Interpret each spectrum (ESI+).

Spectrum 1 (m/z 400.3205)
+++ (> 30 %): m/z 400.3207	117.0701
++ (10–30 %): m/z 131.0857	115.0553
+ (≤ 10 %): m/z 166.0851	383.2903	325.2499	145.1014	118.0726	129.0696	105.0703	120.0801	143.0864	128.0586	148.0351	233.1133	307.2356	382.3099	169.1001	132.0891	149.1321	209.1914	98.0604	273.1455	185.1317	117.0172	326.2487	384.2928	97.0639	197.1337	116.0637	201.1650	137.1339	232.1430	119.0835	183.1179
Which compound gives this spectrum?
Ion formula C26H42NO2+; adduct and structure open. tR 7.5 min.
Assigned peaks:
- m/z 97.0639 C6H9O+
- m/z 98.0604 C5H8NO+
- m/z 105.0703 C8H9+
- m/z 117.0701 C9H9+
- m/z 120.0801 C8H10N+
- m/z 129.0696 C10H9+
- m/z 131.0857 C10H11+
- m/z 145.1014 C11H13+
- m/z 149.1321 C11H17+
- m/z 166.0851 C9H12NO2+
- m/z 169.1001 C13H13+
- m/z 185.1317 C14H17+
- m/z 325.2499 C23H33O+ (loss of C3H9NO)
- m/z 382.3099 C26H40NO+ (loss of H2O)
- m/z 400.3207 C26H42NO2+ precursor

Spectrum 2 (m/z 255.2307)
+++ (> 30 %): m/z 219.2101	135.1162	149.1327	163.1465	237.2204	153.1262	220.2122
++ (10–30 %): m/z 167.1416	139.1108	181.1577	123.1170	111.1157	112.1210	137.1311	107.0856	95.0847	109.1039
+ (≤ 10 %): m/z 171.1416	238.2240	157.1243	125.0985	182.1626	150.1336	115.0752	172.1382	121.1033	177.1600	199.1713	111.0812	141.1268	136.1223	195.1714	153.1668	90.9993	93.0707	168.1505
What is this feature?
Ion formula C16H31O2+; adduct and structure open. Likely class: Fatty Acyls. tR 7.4 min.
Assigned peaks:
- m/z 95.0847 C7H11+ (loss of C9H20O2)
- m/z 107.0856 C8H11+ (loss of C8H20O2)
- m/z 111.1157 C8H15+ (loss of C8H16O2)
- m/z 115.0752 C6H11O2+ (loss of C10H20)
- m/z 123.1170 C9H15+ (loss of C7H16O2)
- m/z 135.1162 C10H15+ (loss of C6H16O2)
- m/z 137.1311 C10H17+ (loss of C6H14O2)
- m/z 139.1108 C9H15O+ (loss of C7H16O)
- m/z 141.1268 C9H17O+ (loss of C7H14O)
- m/z 153.1262 C10H17O+ (loss of C6H14O)
- m/z 167.1416 C11H19O+ (loss of C5H12O)
- m/z 181.1577 C12H21O+ (loss of C4H10O)
- m/z 219.2101 C16H27+ (loss of 2 H2O)
- m/z 237.2204 C16H29O+ (loss of H2O)

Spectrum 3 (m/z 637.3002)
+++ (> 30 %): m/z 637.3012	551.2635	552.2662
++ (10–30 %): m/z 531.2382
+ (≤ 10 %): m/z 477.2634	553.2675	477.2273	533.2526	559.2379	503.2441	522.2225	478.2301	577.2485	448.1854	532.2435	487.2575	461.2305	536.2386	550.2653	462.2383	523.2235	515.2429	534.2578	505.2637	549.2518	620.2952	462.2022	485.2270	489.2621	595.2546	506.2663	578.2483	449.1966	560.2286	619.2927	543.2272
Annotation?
Formula C35H37FN8O3 ([M+H]+), rings plus double bonds: 21. No structure assigned. tR 8.1 min.
Assigned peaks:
- m/z 522.2225 C29H28N7O3+ (loss of C6H10FN)
- m/z 536.2386 C30H30N7O3+ (loss of C5H8FN)
- m/z 637.3012 C35H38FN8O3+ precursor

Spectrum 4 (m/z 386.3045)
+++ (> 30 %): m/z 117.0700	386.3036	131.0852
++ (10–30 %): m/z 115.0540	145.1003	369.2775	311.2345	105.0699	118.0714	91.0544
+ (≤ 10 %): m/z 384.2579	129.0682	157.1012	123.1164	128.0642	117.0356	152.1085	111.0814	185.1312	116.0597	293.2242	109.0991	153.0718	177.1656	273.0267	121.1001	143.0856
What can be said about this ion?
Ion formula C25H40NO2+; adduct and structure open. tR 7.2 min.
Assigned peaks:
- m/z 91.0544 C7H7+
- m/z 105.0699 C8H9+
- m/z 115.0540 C9H7+
- m/z 117.0700 C9H9+
- m/z 123.1164 C9H15+
- m/z 131.0852 C10H11+
- m/z 145.1003 C11H13+
- m/z 157.1012 C12H13+
- m/z 185.1312 C14H17+
- m/z 293.2242 C22H29+ (loss of C3H11NO2)
- m/z 311.2345 C22H31O+ (loss of C3H9NO)
- m/z 369.2775 C25H37O2+ (loss of NH3)
- m/z 386.3036 C25H40NO2+ precursor

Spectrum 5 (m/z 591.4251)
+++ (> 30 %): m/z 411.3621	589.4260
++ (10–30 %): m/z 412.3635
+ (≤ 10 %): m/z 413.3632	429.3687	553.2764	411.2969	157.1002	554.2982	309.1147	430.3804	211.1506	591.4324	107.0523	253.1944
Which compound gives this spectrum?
Ion C35H59O7+, likely [M+H]+ of C35H58O7; structure open. tR 7.5 min.
Assigned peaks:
- m/z 157.1002 C12H13+
- m/z 253.1944 C19H25+
- m/z 411.3621 C29H47O+ (loss of C6H12O6)
- m/z 413.3632 C25H49O4+ (loss of C10H10O3)
Structure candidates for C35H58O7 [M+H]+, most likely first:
- CCC(CCC(C)C1CCC2C3C(=O)C=C4CC(OC5OC(CO)C(O)C(O)C5O)CCC4(C)C3CCC12C)C(C)C (47%)
- none of these (53%)

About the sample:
Sample origin: Alcyonacea (coral)
MS platform: maXis 4G
Preparation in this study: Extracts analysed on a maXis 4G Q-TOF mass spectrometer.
Method: maXis 4G, LC-MS/MS
Material: coral extract
Title: SIO coral
Tags: coral
Repository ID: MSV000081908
